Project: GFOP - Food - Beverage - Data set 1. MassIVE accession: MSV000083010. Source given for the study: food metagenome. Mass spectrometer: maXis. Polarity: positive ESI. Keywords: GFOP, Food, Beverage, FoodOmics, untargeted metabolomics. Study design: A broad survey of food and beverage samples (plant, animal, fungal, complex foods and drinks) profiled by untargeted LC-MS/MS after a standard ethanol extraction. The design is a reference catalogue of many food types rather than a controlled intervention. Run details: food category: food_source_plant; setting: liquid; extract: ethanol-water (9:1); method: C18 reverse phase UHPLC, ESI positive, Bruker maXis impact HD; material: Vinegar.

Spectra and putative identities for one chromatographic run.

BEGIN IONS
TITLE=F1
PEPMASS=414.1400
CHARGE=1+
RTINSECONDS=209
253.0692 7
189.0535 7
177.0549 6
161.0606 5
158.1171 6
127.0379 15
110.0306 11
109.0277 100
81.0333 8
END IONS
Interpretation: C18H24NO10+; most likely C18H20O10 as [M+NH4]+. No structure assigned.
Assigned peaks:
  81.0333: C5H5O+
  109.0277: C6H5O2+
  127.0379: C6H7O3+
  158.1171: C8H16NO2+
  177.0549: C10H9O3+
  189.0535: C11H9O3+
  253.0692: C12H13O6+

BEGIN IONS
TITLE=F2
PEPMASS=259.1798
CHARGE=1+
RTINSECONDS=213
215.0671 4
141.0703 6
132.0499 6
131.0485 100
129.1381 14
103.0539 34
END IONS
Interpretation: C16H23N2O+; most likely C16H22N2O as [M+H]+. No structure assigned. Likely class: Cinnamic acids and derivatives.
Assigned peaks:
  103.0539: C8H7+
  129.1381: C7H17N2+
  131.0485: C9H7O+
  141.0703: C11H9+
Structure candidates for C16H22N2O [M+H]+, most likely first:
  CC1CN(C(=O)C=Cc2ccccc2)C(C)CN1C, p=35%
  something else, p=65%

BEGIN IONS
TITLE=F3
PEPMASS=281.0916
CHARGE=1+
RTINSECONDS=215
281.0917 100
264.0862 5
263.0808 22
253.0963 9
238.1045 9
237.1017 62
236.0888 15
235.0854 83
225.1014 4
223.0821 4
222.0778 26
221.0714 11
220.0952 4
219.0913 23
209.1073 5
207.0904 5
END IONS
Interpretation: Ion formula C16H13N2O3+; adduct and structure open.
Assigned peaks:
  207.0904: C14H11N2+ (C2H2O3 lost)
  209.1073: C14H13N2+ (C2O3 lost)
  219.0913: C15H11N2+ (CH2O3 lost)
  221.0714: C14H9N2O+ (C2H4O2 lost)
  225.1014: C14H13N2O+ (C2O2 lost)
  235.0854: C15H11N2O+ (CH2O2 lost)
  237.1017: C15H13N2O+ (CO2 lost)
  253.0963: C15H13N2O2+ (CO lost)
  263.0808: C16H11N2O2+ (H2O lost)
  281.0917: C16H13N2O3+ (precursor)

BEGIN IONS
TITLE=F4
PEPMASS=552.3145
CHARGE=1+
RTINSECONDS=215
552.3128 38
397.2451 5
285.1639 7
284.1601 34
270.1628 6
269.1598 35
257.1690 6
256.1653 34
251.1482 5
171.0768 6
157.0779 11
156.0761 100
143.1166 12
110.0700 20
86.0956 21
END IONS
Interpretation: C25H42N7O7+; most likely C25H41N7O7 as [M+H]+. No structure assigned. Likely class: Polypeptides.
Assigned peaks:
  86.0956: C5H12N+
  110.0700: C5H8N3+
  143.1166: C7H15N2O+
  156.0761: C6H10N3O2+
  171.0768: C7H11N2O3+
  256.1653: C12H22N3O3+
  552.3128: C25H42N7O7+ (precursor)

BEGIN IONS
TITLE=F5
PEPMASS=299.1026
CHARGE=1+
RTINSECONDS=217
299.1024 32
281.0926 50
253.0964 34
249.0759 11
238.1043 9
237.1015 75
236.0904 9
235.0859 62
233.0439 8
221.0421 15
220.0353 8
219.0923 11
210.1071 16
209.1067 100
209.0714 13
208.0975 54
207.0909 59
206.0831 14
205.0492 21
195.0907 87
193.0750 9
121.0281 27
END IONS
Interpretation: C16H15N2O4+; most likely C16H14N2O4 as [M+H]+. No structure assigned.
Assigned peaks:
  121.0281: C7H5O2+
  193.0750: C13H9N2+
  195.0907: C13H11N2+
  205.0492: C11H9O4+ (C5H6N2 lost)
  207.0909: C14H11N2+ (C2H4O4 lost)
  209.0714: C13H9N2O+ (C3H6O3 lost)
  209.1067: C14H13N2+ (C2H2O4 lost)
  219.0923: C15H11N2+ (CH4O4 lost)
  235.0859: C15H11N2O+ (CH2O2 + H2O lost)
  237.1015: C15H13N2O+ (CH2O3 lost)
  253.0964: C15H13N2O2+ (CH2O2 lost)
  281.0926: C16H13N2O3+ (H2O lost)
  299.1024: C16H15N2O4+ (precursor)

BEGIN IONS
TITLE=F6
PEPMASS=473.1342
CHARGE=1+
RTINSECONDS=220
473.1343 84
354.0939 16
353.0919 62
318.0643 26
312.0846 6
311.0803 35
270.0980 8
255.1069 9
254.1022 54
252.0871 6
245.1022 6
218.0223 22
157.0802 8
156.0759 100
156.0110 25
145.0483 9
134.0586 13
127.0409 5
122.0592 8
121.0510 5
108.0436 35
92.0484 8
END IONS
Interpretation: C18H25N4O9S+; most likely C18H24N4O9S as [M+H]+. No structure assigned. Likely class: Benzene and substituted derivatives.
Assigned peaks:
  92.0484: C6H6N+
  108.0436: C6H6NO+
  121.0510: C5H5N4+
  122.0592: C7H8NO+
  134.0586: C8H8NO+
  145.0483: C6H9O4+
  156.0110: C6H6NO2S+
  156.0759: C6H10N3O2+
  254.1022: C12H16NO5+
  311.0803: C12H15N4O4S+
  318.0643: C12H16NO7S+
  353.0919: C14H17N4O5S+
  473.1343: C18H25N4O9S+ (precursor)
Structure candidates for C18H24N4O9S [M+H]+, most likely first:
  COc1cc(NS(=O)(=O)c2ccc(NC3OC(CO)C(O)C(O)C3O)cc2)nc(OC)n1 (in silico), p=18%
  something else, p=82%

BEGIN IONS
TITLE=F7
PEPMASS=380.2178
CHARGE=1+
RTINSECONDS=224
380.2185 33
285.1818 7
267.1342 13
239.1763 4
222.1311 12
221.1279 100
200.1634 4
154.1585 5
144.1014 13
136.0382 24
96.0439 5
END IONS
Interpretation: Ion formula C19H30N3O5+; adduct and structure open. Likely class: Carboxylic acids and derivatives.
Assigned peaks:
  96.0439: C5H6NO+
  136.0382: C7H6NO2+
  144.1014: C7H14NO2+
  154.1585: C10H20N+
  200.1634: C11H22NO2+
  221.1279: C12H17N2O2+
  267.1342: C13H19N2O4+
  380.2185: C19H30N3O5+ (precursor)

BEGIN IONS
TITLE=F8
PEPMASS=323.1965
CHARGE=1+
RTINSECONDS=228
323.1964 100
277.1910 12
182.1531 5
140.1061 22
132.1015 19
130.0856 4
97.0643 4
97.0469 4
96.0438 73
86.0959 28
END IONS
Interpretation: Ion formula C17H27N2O4+; adduct and structure open. Likely class: Carboxylic acids and derivatives.
Assigned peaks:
  86.0959: C5H12N+
  96.0438: C5H6NO+
  97.0643: C6H9O+
  130.0856: C6H12NO2+
  132.1015: C6H14NO2+
  140.1061: C8H14NO+
  182.1531: C11H20NO+
  277.1910: C16H25N2O2+ (CH2O2 lost)
  323.1964: C17H27N2O4+ (precursor)

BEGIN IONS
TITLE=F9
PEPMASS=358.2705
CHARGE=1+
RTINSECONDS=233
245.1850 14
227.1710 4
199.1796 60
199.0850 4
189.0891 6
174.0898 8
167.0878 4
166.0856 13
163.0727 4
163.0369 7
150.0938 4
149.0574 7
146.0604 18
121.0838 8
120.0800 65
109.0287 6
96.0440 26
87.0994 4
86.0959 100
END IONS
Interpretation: C18H36N3O4+; most likely C18H35N3O4 as [M+H]+. No structure assigned.
Assigned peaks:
  86.0959: C5H12N+
  96.0440: C5H6NO+
  109.0287: C6H5O2+
  120.0800: C8H10N+
  146.0604: C9H8NO+
  166.0856: C9H12NO2+
  174.0898: C11H12NO+
  189.0891: C12H13O2+
  199.1796: C11H23N2O+
  245.1850: C12H25N2O3+
Structure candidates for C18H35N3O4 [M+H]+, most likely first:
  Leu-leu-leu, CC(C)CC(N)C(=O)NC(CC(C)C)C(=O)NC(CC(C)C)C(=O)O, p=13%
  Leu-Leu-Ile, CCC(C)C(NC(=O)C(CC(C)C)NC(=O)C(N)CC(C)C)C(=O)O, p=4%
  Ile-Ile-Ile, CCC(C)C(N)C(=O)NC(C(=O)NC(C(=O)O)C(C)CC)C(C)CC, p=3%
  something else, p=80%

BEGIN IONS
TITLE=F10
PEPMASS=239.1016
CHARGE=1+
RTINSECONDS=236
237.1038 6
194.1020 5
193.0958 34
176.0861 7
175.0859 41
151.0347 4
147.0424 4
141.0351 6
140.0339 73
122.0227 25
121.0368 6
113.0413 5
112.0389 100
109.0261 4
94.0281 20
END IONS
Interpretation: C11H15N2O4+; most likely C11H14N2O4 as [M+H]+. No structure assigned. Likely class: Carboxylic acids and derivatives.
Assigned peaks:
  94.0281: C5H4NO+
  112.0389: C5H6NO2+
  122.0227: C6H4NO2+
  140.0339: C6H6NO3+ (C5H9NO lost)
  147.0424: C9H7O2+ (C2H8N2O2 lost)
  175.0859: C10H11N2O+ (CH2O2 + H2O lost)
  193.0958: C10H13N2O2+ (CH2O2 lost)
Structure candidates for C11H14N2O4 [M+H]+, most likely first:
  CC(C)C(NC(=O)c1cccc(=O)[nH]1)C(=O)O, p=12%
  CC(C)C(NC(=O)c1ncccc1O)C(=O)O (in silico), p=7%
  something else, p=81%

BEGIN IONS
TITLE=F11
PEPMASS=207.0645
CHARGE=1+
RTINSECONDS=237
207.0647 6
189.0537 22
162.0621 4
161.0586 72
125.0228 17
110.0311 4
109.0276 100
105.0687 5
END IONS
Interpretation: C11H11O4+; most likely C11H10O4 as [M+H]+. No structure assigned.
Assigned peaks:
  105.0687: C8H9+
  109.0276: C6H5O2+ (C5H6O2 lost)
  125.0228: C6H5O3+ (C5H6O lost)
  161.0586: C10H9O2+ (CH2O2 lost)
  189.0537: C11H9O3+ (H2O lost)
  207.0647: C11H11O4+ (precursor)

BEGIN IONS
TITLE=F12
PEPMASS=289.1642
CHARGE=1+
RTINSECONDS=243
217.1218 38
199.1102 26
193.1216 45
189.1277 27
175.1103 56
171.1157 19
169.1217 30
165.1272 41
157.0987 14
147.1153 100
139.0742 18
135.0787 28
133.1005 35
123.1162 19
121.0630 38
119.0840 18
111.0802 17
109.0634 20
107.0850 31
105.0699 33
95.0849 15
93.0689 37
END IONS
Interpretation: C14H25O6+; most likely C14H24O6 as [M+H]+. No structure assigned.
Assigned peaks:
  93.0689: C7H9+
  95.0849: C7H11+
  105.0699: C8H9+
  107.0850: C8H11+
  109.0634: C7H9O+
  111.0802: C7H11O+
  119.0840: C9H11+
  121.0630: C8H9O+
  123.1162: C9H15+
  133.1005: C10H13+
  135.0787: C9H11O+
  139.0742: C8H11O2+
  147.1153: C11H15+
  165.1272: C11H17O+
  169.1217: C10H17O2+
  171.1157: C13H15+
  175.1103: C12H15O+
  189.1277: C13H17O+
  193.1216: C12H17O2+ (C2H8O4 lost)
  199.1102: C14H15O+ (H10O5 lost)
  217.1218: C14H17O2+ (H8O4 lost)
Structure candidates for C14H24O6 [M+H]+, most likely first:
  3,10-dihydroxy-4,9-dimethyldodec-6-enedioic acid, CC(CC=CCC(C)C(O)CC(=O)O)C(O)CC(=O)O, p=48%
  something else, p=52%

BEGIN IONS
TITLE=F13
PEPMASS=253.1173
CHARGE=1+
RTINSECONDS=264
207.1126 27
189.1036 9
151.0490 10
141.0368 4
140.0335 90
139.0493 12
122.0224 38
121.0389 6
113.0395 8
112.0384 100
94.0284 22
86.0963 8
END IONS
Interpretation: C12H17N2O4+; most likely C12H16N2O4 as [M+H]+. No structure assigned. Likely class: Carboxylic acids and derivatives.
Assigned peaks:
  86.0963: C5H12N+
  94.0284: C5H4NO+
  112.0384: C5H6NO2+
  121.0389: C6H5N2O+
  122.0224: C6H4NO2+
  139.0493: C6H7N2O2+
  140.0335: C6H6NO3+
  151.0490: C7H7N2O2+
  207.1126: C11H15N2O2+ (CH2O2 lost)
Structure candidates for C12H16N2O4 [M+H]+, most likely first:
  CC(C)CC(NC(=O)c1cccc(=O)[nH]1)C(=O)O, p=7%
  CC(C)CC(NC(=O)c1ncccc1O)C(=O)O (in silico), p=5%
  CCC(C)C(NC(=O)c1ncccc1O)C(=O)O, p=3%
  something else, p=85%

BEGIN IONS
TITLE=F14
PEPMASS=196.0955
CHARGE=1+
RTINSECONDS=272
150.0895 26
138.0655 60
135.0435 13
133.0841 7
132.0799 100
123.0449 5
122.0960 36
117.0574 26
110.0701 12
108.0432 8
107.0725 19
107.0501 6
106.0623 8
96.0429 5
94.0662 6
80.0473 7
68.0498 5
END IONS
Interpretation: C10H14NO3+; most likely C10H13NO3 as [M+H]+. No structure assigned.
Assigned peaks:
  68.0498: C4H6N+
  96.0429: C5H6NO+
  108.0432: C6H6NO+ (C4H8O2 lost)
  122.0960: C8H12N+ (C2H2O3 lost)
  132.0799: C9H10N+ (CH2O2 + H2O lost)
  135.0435: C8H7O2+ (C2H7NO lost)
  150.0895: C9H12NO+ (CH2O2 lost)

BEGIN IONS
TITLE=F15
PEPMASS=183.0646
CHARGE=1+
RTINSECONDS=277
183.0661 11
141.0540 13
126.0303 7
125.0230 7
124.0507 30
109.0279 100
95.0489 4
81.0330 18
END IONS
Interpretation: C9H11O4+; most likely C9H10O4 as [M+H]+. No structure assigned.
Assigned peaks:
  81.0330: C5H5O+
  95.0489: C6H7O+ (C3H4O3 lost)
  109.0279: C6H5O2+ (C3H6O2 lost)
  125.0230: C6H5O3+ (C3H6O lost)
  141.0540: C7H9O3+ (C2H2O lost)
  183.0661: C9H11O4+ (precursor)

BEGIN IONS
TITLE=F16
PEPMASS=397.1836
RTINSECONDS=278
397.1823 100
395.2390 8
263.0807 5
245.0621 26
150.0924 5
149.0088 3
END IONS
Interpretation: Not annotated.

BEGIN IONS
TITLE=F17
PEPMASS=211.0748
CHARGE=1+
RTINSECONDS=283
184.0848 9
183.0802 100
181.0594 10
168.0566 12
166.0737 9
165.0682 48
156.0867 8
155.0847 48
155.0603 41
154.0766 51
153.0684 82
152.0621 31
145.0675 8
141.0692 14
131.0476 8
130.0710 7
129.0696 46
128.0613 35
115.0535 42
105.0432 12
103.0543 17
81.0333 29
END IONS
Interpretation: Ion formula probably C14H11O2+.
Assigned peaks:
  81.0333: C5H5O+
  103.0543: C8H7+
  115.0535: C9H7+ (C5H4O2 lost)
  129.0696: C10H9+ (C4H2O2 lost)
  131.0476: C9H7O+ (C5H4O lost)
  141.0692: C11H9+ (C3H2O2 lost)
  153.0684: C12H9+ (C2H2O2 lost)
  155.0847: C12H11+ (C2O2 lost)
  165.0682: C13H9+ (CH2O2 lost)
  183.0802: C13H11O+ (CO lost)

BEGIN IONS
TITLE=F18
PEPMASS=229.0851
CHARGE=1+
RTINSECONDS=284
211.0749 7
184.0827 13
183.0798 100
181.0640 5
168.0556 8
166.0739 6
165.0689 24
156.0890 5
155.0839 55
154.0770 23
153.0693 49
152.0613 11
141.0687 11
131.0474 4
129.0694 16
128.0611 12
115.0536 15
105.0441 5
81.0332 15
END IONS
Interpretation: C14H13O3+; most likely C14H12O3 as [M+H]+. No structure assigned.
Assigned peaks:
  81.0332: C5H5O+
  115.0536: C9H7+
  129.0694: C10H9+
  131.0474: C9H7O+ (C5H6O2 lost)
  141.0687: C11H9+ (C3H4O3 lost)
  153.0693: C12H9+ (C2H4O3 lost)
  155.0839: C12H11+ (C2H2O3 lost)
  165.0689: C13H9+ (CH2O2 + H2O lost)
  181.0640: C13H9O+ (CH4O2 lost)
  183.0798: C13H11O+ (CH2O2 lost)
  211.0749: C14H11O2+ (H2O lost)

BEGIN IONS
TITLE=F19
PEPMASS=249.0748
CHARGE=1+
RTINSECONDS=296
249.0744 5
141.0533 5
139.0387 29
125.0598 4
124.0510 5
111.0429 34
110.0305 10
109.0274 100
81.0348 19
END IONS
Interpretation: C13H13O5+; most likely C13H12O5 as [M+H]+. No structure assigned. Likely class: Benzene and substituted derivatives.
Assigned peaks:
  109.0274: C6H5O2+
  111.0429: C6H7O2+
  125.0598: C7H9O2+
  139.0387: C7H7O3+
  141.0533: C7H9O3+
  249.0744: C13H13O5+ (precursor)

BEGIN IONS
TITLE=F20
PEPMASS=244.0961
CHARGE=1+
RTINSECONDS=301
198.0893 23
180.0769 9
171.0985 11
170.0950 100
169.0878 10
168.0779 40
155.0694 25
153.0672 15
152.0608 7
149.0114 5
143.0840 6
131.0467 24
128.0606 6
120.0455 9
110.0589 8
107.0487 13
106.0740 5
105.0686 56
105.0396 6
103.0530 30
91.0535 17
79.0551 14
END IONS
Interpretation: C14H14NO3+; most likely C14H13NO3 as [M+H]+. No structure assigned.
Assigned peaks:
  79.0551: C6H7+
  91.0535: C7H7+
  103.0530: C8H7+
  105.0686: C8H9+
  107.0487: C7H7O+
  110.0589: C6H8NO+
  143.0840: C11H11+
  155.0694: C8H11O3+ (C6H3N lost)
  170.0950: C12H12N+ (C2H2O3 lost)
  198.0893: C13H12NO+ (CH2O2 lost)
Structure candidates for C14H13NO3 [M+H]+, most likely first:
  2-(2-formylpyrrol-1-yl)-3-phenylpropanoic acid, O=Cc1cccn1C(Cc1ccccc1)C(=O)O, p=49%
  something else, p=51%

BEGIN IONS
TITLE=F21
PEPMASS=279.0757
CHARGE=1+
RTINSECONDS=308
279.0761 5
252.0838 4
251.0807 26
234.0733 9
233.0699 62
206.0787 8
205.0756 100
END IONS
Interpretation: C16H11N2O3+; most likely C16H10N2O3 as [M+H]+. No structure assigned.
Assigned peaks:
  205.0756: C14H9N2+ (C2H2O3 lost)
  233.0699: C15H9N2O+ (CH2O2 lost)
  251.0807: C15H11N2O2+ (CO lost)
  279.0761: C16H11N2O3+ (precursor)
Structure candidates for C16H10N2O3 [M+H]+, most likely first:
  1-(furan-3-yl)-9H-pyrido[3,4-b]indole-3-carboxylic acid, O=C(O)c1cc2c([nH]c3ccccc32)c(-c2ccoc2)n1, p=17%
  Dehydroxymethylflazine, O=C(O)c1cc2c([nH]c3ccccc32)c(-c2ccco2)n1, p=15%
  something else, p=68%

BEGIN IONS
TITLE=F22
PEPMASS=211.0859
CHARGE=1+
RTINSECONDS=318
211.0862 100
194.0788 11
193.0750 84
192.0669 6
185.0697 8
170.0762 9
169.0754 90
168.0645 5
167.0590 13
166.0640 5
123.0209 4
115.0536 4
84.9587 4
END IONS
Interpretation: [M+H]+, C13H10N2O, CC(=O)c1nccc2c1[nH]c1ccccc12, 1-acetyl beta carboline [level 2]. (Harmala alkaloids).
Assigned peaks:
  166.0640: C12H8N+ (CH3NO lost)
  167.0590: C11H7N2+ (C2H4O lost)
  169.0754: C11H9N2+ (C2H2O lost)
  185.0697: C11H9N2O+ (C2H2 lost)
  193.0750: C13H9N2+ (H2O lost)
  211.0862: C13H11N2O+ (precursor)

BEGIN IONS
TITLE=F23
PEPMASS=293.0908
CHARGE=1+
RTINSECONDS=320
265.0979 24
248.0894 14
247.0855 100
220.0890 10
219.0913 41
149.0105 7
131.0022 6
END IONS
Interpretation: C17H13N2O3+; most likely C17H12N2O3 as [M+H]+. No structure assigned.
Assigned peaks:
  219.0913: C15H11N2+ (C2H2O3 lost)
  247.0855: C16H11N2O+ (CH2O2 lost)
  265.0979: C16H13N2O2+ (CO lost)
Structure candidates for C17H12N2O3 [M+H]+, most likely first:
  Cc1ccc(-c2nc(C(=O)O)cc3c2[nH]c2ccccc23)o1 (in silico), p=17%
  O=C(O)Cc1c2ccccc2n2c1[nH]c(=O)c1ccccc12, p=6%
  something else, p=77%

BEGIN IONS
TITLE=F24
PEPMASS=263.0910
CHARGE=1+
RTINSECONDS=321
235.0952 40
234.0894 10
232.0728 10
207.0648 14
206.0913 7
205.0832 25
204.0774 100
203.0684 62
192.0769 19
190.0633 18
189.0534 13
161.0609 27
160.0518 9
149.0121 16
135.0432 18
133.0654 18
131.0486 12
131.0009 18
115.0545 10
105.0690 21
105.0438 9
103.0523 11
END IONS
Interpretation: Ion formula C14H15O5+; adduct and structure open.
Assigned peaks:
  105.0690: C8H9+
  115.0545: C9H7+
  131.0486: C9H7O+
  133.0654: C9H9O+
  135.0432: C8H7O2+
  189.0534: C11H9O3+ (C3H6O2 lost)
  203.0684: C12H11O3+ (C2H4O2 lost)
  207.0648: C11H11O4+ (C3H4O lost)
  235.0952: C13H15O4+ (CO lost)

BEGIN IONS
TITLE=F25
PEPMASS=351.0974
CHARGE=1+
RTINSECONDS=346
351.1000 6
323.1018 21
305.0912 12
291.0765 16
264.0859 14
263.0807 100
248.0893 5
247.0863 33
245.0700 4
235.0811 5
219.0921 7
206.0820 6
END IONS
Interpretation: C19H15N2O5+; most likely C19H14N2O5 as [M+H]+. No structure assigned.
Assigned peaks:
  219.0921: C15H11N2+
  245.0700: C16H9N2O+
  247.0863: C16H11N2O+
  263.0807: C16H11N2O2+ (C3H4O3 lost)
  291.0765: C17H11N2O3+ (C2H4O2 lost)
  305.0912: C18H13N2O3+ (CH2O2 lost)
  323.1018: C18H15N2O4+ (CO lost)
  351.1000: C19H15N2O5+ (precursor)
